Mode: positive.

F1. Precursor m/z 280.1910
strong (>30%): 219.1384 [C14H19O2+] 262.1805 [C16H24NO2+] 191.1432 [C13H19O+]
medium (5-30%): 280.1914 [C16H26NO3+ (precursor)] 163.1483 [C12H19+] 177.1279 [C12H17O+] 173.1324 [C13H17+] 135.0809 [C9H11O+] 121.1013 [C9H13+] 149.0959 [C10H13O+] 107.0858 [C8H11+] 159.1170 [C12H15+] 119.0856 [C9H11+] 201.1277 [C14H17O+] 131.0855 [C10H11+] 123.0804 [C8H11O+]
weak (<5%): 137.0965 [C9H13O+] 150.0269
-> Ion formula C16H26NO3+; adduct and structure open. It comes off at 6.2 min.

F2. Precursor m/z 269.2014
strong (>30%): 226.1468 [C15H18N2+•]
medium (5-30%): 269.2005 [C18H25N2+ (precursor)] 211.1231 [C14H15N2+] 80.9480
-> Likely formula C18H24N2 ([M+H]+, ion C18H25N2+). It comes off at 6.3 min.
Chance of each structure for C18H24N2 [M+H]+: 4-N-phenyl-1-N,4-N-di(propan-2-yl)benzene-1,4-diamine, CC(C)Nc1ccc(N(c2ccccc2)C(C)C)cc1: 0.22; N-propan-2-yl-4-[4-(propan-2-ylamino)phenyl]aniline, CC(C)Nc1ccc(-c2ccc(NC(C)C)cc2)cc1: 0.03; something else: 0.75

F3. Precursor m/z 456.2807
strong (>30%): 169.1225 [C10H17O2+] 103.0391 [C4H7O3+]
medium (5-30%): 89.0598 [C4H9O2+] 297.1548 [C12H25O8+] 133.0860 [C6H13O3+] 87.0443 [C4H7O2+] 99.0443 [C5H7O2+] 131.0702 [C6H11O3+] 125.0962 [C8H13O+] 147.0652 [C6H11O4+] 177.1128 [C8H17O4+] 175.0965 [C8H15O4+]
weak (<5%): 251.1491 [C11H23O6+] 191.0923 269.1600 97.1012
-> Likely formula C20H38O10 ([M+NH4]+, ion C20H42NO10+). It comes off at 6.3 min.

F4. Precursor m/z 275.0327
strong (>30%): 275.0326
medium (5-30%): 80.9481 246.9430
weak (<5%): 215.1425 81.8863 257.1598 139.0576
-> Unknown. It comes off at 6.4 min.

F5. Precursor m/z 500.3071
strong (>30%): 169.1225 [C10H17O2+] 103.0391 [C4H7O3+]
medium (5-30%): 89.0599 [C4H9O2+] 133.0862 [C6H13O3+] 87.0442 [C4H7O2+] 341.1809 [C14H29O9+] 99.0442 [C5H7O2+] 147.0653 [C6H11O4+] 125.0962 [C8H13O+] 312.7396
weak (<5%): 177.1125 [C8H17O4+] 311.2578 [C19H35O3+] 235.1182 [C10H19O6+] 201.1119 163.0963 131.0700 312.7738 175.0972
-> Likely formula C22H42O11 ([M+NH4]+, ion C22H46NO11+). Class: Carboxylic acids and derivatives. It comes off at 6.4 min.

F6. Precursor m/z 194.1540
strong (>30%): 166.1593 [C11H20N+] 135.0442 93.0700 [C7H9+] 81.0701 [C6H9+] 107.0856 [C8H11+] 96.0809 [C6H10N+] 110.0964 [C7H12N+]
medium (5-30%): 79.0545 [C6H7+] 121.1012 [C9H13+] 124.1121 [C8H14N+] 95.0855 [C7H11+] 82.0654 [C5H8N+] 149.1331 [C11H17+] 84.0811 [C5H10N+] 194.1540 [C12H20NO+ (precursor)] 83.0856 [C6H11+] 159.1169 [C12H15+] 86.0965 [C5H12N+]
-> Ion formula C12H20NO+; adduct and structure open. It comes off at 6.5 min.

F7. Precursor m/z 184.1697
strong (>30%): 149.1327 [C11H17+] 184.1691 [C11H22NO+ (precursor)] 167.1432 [C11H19O+] 83.0857 [C6H11+] 113.1073
medium (5-30%): 107.0856 [C8H11+] 100.0758 [C5H10NO+] 93.0700 [C7H9+] 97.0650 [C6H9O+] 111.0805 [C7H11O+] 121.1012 [C9H13+] 114.0914 [C6H12NO+] 81.0701 [C6H9+] 95.0857 [C7H11+] 109.1014 [C8H13+] 98.0965 [C6H12N+] 96.0809 [C6H10N+] 141.1388
-> Ion formula C11H22NO+; adduct and structure open. It comes off at 6.5 min.
Chance of each structure for C11H23NO2 [M+H-H2O]+: 3-hydroxyundecanamide, CCCCCCCCC(O)CC(N)=O: 0.05; something else: 0.95

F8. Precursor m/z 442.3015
strong (>30%): 169.1225 [C10H17O2+] 89.0599 [C4H9O2+]
medium (5-30%): 117.0547 [C5H9O3+] 133.0860 [C6H13O3+] 117.0911 [C6H13O2+] 177.1123 [C8H17O4+] 101.0600 [C5H9O2+] 175.1332 [C9H19O3+] 99.0441 [C5H7O2+] 283.1758 [C12H27O7+] 407.2640 [C20H39O8+] 131.0701 [C6H11O3+] 115.0754 [C6H11O2+]
weak (<5%): 87.0443 [C4H7O2+] 312.7147
-> Likely formula C20H40O9 ([M+NH4]+, ion C20H44NO9+). It comes off at 6.5 min.

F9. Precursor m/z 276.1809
strong (>30%): 241.1437 [C13H21O4+] 223.1331 [C13H19O3+]
medium (5-30%): 195.1382 [C12H19O2+] 111.0442 [C6H7O2+] 205.1226 [C13H17O2+] 167.1432 [C11H19O+] 163.1120 [C11H15O+] 81.0701 177.1277 [C12H17O+] 159.1170 [C12H15+] 145.1012 [C11H13+] 187.1121 [C13H15O+] 125.0598 [C7H9O2+] 123.1169 [C9H15+] 209.1173 [C12H17O3+] 135.1169 [C10H15+]
weak (<5%): 95.0857 [C7H11+] 149.1322 [C11H17+]
-> Level 3: related to the [M+NH4]+ ion of 4-Oxododecanedioic acid, O=C(O)CCCCCCCC(=O)CCC(=O)O, with +CH2 (+14.0157 Da). Ion C13H26NO5+, neutral C13H22O5. The scaffold is a hypothesis. It comes off at 6.5 min.

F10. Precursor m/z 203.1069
strong (>30%): 203.1068 [C13H15O2+ (precursor)]
medium (5-30%): 188.0834 [C12H12O2+•] 175.1121 [C12H15O+] 161.0955 [C11H13O+] 107.0491 [C7H7O+] 82.9452
weak (<5%): 133.0651 [C9H9O+] 104.9976 79.0227
-> Ion formula C13H15O2+; adduct and structure open. It comes off at 6.6 min.

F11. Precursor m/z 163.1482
strong (>30%): 163.1483 [C12H19+ (precursor)] 107.0857 [C8H11+] 121.1013 [C9H13+] 93.0700 [C7H9+]
medium (5-30%): 95.0857 [C7H11+] 81.0701 [C6H9+] 79.0545 [C6H7+] 135.1170 [C10H15+] 83.0857 [C6H11+]
weak (<5%): 91.0543 [C7H7+]
-> Ion formula C12H19+; adduct and structure open. May be an in-source fragment. It comes off at 6.6 min.

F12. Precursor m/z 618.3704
strong (>30%): 155.1069 [C9H15O2+] 103.0391 [C4H7O3+]
medium (5-30%): 89.0599 [C4H9O2+] 99.0441 [C5H7O2+] 87.0443 [C4H7O2+] 133.0860 [C6H13O3+]
-> Likely formula C27H52O14 ([M+NH4]+, ion C27H56NO14+). Class: Carboxylic acids and derivatives. It comes off at 6.7 min.

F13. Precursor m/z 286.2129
strong (>30%): 226.1804 [C13H24NO2+]
medium (5-30%): 180.1748 [C12H22N+] 269.1862 [C14H25N2O3+] 208.1697 [C13H22NO+] 163.1483 [C12H19+] 286.2128 [C14H28N3O3+ (precursor)]
weak (<5%): 81.0701 [C6H9+] 198.1854 [C12H24NO+] 95.0856 [C7H11+] 173.1328 181.1588 107.0857
-> Ion formula C14H28N3O3+; adduct and structure open. It comes off at 6.7 min.

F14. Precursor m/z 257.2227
strong (>30%): 240.1959 [C14H26NO2+] 212.2010 [C13H26NO+]
medium (5-30%): 194.1904 [C13H24N+] 222.1852 [C14H24NO+] 95.0856 [C7H11+] 257.2226 [C14H29N2O2+ (precursor)] 177.1639 [C13H21+] 81.0701 [C6H9+] 121.1012 [C9H13+]
weak (<5%): 138.1278 [C9H16N+] 195.1743 97.1013
-> Likely formula C14H28N2O2 ([M+H]+, ion C14H29N2O2+). Class: Fatty Acyls. It comes off at 6.7 min.
Chance of each structure: tetradecanediamide, NC(=O)CCCCCCCCCCCCC(N)=O as [M+H]+: 0.44; 13-cyanotridecanoic acid, N#CCCCCCCCCCCCCC(=O)O as [M+NH4]+: 0.07; something else: 0.49

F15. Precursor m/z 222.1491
strong (>30%): 222.1488 [C13H20NO2+ (precursor)] 150.0915 [C9H12NO+] 172.1122 [C12H14N+]
medium (5-30%): 190.1227 [C12H16NO+] 180.1384 [C11H18NO+] 132.0808 [C9H10N+] 108.0808 [C7H10N+] 148.1122 [C10H14N+] 204.1380 [C13H18NO+]
weak (<5%): 157.0885 146.0966 [C10H12N+] 134.0603 [C8H8NO+] 134.0966 [C9H12N+]
-> Ion formula C13H20NO2+; adduct and structure open. It comes off at 6.8 min.

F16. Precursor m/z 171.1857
strong (>30%): 100.1122 [C6H14N+] 142.1466
medium (5-30%): 171.1857 [C10H23N2+ (precursor)] 113.1074 [C6H13N2+] 86.0966 [C5H12N+]
weak (<5%): 128.1434
-> Likely formula C10H22N2 ([M+H]+, ion C10H23N2+). It comes off at 6.8 min.
Chance of each structure for C10H22N2 [M+H]+: N,N,N',N'-tetraethylethene-1,2-diamine, CCN(C=CN(CC)CC)CC: 0.13; something else: 0.87

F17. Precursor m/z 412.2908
strong (>30%): 183.1381 [C11H19O2+] 157.0859 [C8H13O3+] 89.0599 [C4H9O2+] 133.0860 [C6H13O3+] 239.1488 [C10H23O6+]
medium (5-30%): 129.0909 [C7H13O2+] 223.0574 312.7430 115.0754 [C6H11O2+] 87.0442 [C4H7O2+] 139.1120 [C9H15O+] 80.9481 377.2538 [C19H37O7+] 99.0439 [C5H7O2+] 101.0597 [C5H9O2+] 265.1044 312.7762 121.1012 [C9H13+]
-> Likely formula C19H38O8 ([M+NH4]+, ion C19H42NO8+). Class: Fatty Acyls. It comes off at 6.8 min.

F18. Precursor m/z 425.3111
strong (>30%): 117.0912 [C6H13O2+]
medium (5-30%): 175.1330 [C9H19O3+] 115.0755 [C6H11O2+] 233.1746 [C12H25O4+]
weak (<5%): 99.0806 [C6H11O+] 80.9480 101.0961 [C6H13O+] 91.8894 113.9236 81.0702 [C6H9+] 112.9387
-> Ion formula C21H45O8+; adduct and structure open. Class: Organooxygen compounds. It comes off at 6.9 min.

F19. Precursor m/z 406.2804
strong (>30%): 212.1646 [C12H22NO2+] 256.1909 [C14H26NO3+]
medium (5-30%): 166.1589 [C11H20N+] 155.1067 [C9H15O2+] 89.0599 [C4H9O2+] 194.1541 [C12H20NO+] 133.0861 [C6H13O3+] 103.0391 [C4H7O3+] 83.0858 [C6H11+] 149.1326 [C11H17+] 257.1742 [C14H25O4+] 167.1434 [C11H19O+] 389.2535 [C20H37O7+] 238.1797 111.0802 [C7H11O+] 141.0907 [C8H13O2+] 406.2810 [C20H40NO7+ (precursor)] 312.7595
-> Formula only (level 4): ion C20H40NO7+; adduct uncertain. It comes off at 7.0 min.

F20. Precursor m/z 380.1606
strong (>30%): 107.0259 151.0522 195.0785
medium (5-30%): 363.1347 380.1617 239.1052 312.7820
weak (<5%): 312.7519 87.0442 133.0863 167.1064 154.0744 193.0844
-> No annotation. It comes off at 7.0 min.

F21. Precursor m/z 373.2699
strong (>30%): 144.1021 [C7H14NO2+]
medium (5-30%): 98.0965 [C6H12N+] 247.0918 212.1648 [C12H22NO2+] 116.1072 [C6H14NO+] 226.1799 [C13H24NO2+]
weak (<5%): 355.2592 [C19H35N2O4+]
-> Likely formula C19H36N2O5 ([M+H]+, ion C19H37N2O5+). It comes off at 7.0 min.
Chance of each structure for C19H36N2O5 [M+H]+: NCCCCCC(NC(=O)CCCCCCCCCCC(=O)O)C(=O)O (in silico): 0.10; something else: 0.90

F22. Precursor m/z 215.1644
strong (>30%): 161.1326 [C12H17+] 95.0856 [C7H11+] 179.1431 [C12H19O+] 81.0701 [C6H9+] 119.0856 [C9H11+]
medium (5-30%): 133.1013 [C10H13+] 135.1170 [C10H15+] 105.0700 [C8H9+] 137.1327 [C10H17+] 97.0650 [C6H9O+] 121.1013 [C9H13+] 85.0650 [C5H9O+] 91.0543 [C7H7+] 93.0699 [C7H9+] 83.0858 [C6H11+] 107.0856 [C8H11+] 96.0889 123.0805
-> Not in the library, but it fragments like 3-hydroxylauric acid (CCCCCCCCCC(O)CC(=O)O) offset by -2.0157 = -H2. Ion C12H23O3+, neutral C12H22O3. Suggests two fewer hydrogens (one more ring or double bond). The scaffold is a hypothesis. It comes off at 7.0 min.

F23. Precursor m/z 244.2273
strong (>30%): 226.2168 [C14H28NO+] 244.2275 [C14H30NO2+ (precursor)]
medium (5-30%): 100.0758 [C5H10NO+]
weak (<5%): 86.0603 [C4H8NO+]
-> Likely formula C14H29NO2 ([M+H]+, ion C14H30NO2+). It comes off at 7.0 min.

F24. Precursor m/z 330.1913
strong (>30%): 135.0807 [C9H11O+] 126.0551 144.0658 169.0861 [C9H13O3+]
medium (5-30%): 102.0551 267.1226 [C14H19O5+] 153.0913 [C9H13O2+] 277.1808 143.1066 [C8H15O2+] 259.1697 214.1079 [C10H16NO4+] 95.0856 [C7H11+] 249.1856 107.0494 [C7H7O+] 295.1530 182.0806 [C9H12NO3+] 109.1014 [C8H13+] 97.0648 [C6H9O+]
-> Ion formula C16H28NO6+; adduct and structure open. It comes off at 7.0 min.

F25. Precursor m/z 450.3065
strong (>30%): 256.1910 [C14H26NO3+] 212.1647 [C12H22NO2+]
medium (5-30%): 155.1069 [C9H15O2+] 166.1589 [C11H20N+] 89.0600 [C4H9O2+] 149.1326 [C11H17+] 133.0861 [C6H13O3+] 257.1743 [C14H25O4+] 103.0390 [C4H7O3+] 450.3053 [C22H44NO8+ (precursor)] 238.1805 [C14H24NO2+] 194.1542 [C12H20NO+] 80.9479
weak (<5%): 83.0859 [C6H11+] 87.0442 [C4H7O2+] 433.2793 99.0441 107.0855
-> Precursor ion composition C22H44NO8+; no structure assigned. It comes off at 7.0 min.

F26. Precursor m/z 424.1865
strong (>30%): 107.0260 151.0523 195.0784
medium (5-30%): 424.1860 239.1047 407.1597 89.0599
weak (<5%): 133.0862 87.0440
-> Unassigned. It comes off at 7.1 min.

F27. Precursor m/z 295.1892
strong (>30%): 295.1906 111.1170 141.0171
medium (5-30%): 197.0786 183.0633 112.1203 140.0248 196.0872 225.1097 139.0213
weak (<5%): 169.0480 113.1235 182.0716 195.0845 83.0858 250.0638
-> Unassigned. It comes off at 7.1 min.

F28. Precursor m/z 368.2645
strong (>30%): 101.0599 [C5H9O2+] 183.1382 [C11H19O2+]
medium (5-30%): 89.0599 [C4H9O2+] 177.1123 [C8H17O4+] 133.0860 [C6H13O3+]
weak (<5%): 195.1234
-> Likely formula C17H34O7 ([M+NH4]+, ion C17H38NO7+). It comes off at 7.1 min.

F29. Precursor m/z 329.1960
strong (>30%): 135.0806 [C9H11O+] 89.0599 [C4H9O2+]
medium (5-30%): 179.1067 [C11H15O2+] 212.2011 133.0861 [C6H13O3+] 107.0856 [C8H11+] 269.0815 91.0545 [C7H7+] 80.9480
weak (<5%): 105.0700 [C8H9+] 117.0701 [C9H9+] 98.9843 161.0965 [C11H13O+] 133.1012 109.0649 329.1947 [C17H29O6+ (precursor)]
-> Likely formula C17H28O6 ([M+H]+, ion C17H29O6+). It comes off at 7.1 min.

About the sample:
Source given for the study: Ocean Environmental Samples
Instrument: Q Exactive
Method: Q Exactive
Dataset: 220420 EcoHABMBARI0421 EnvMetabOrbi
MassIVE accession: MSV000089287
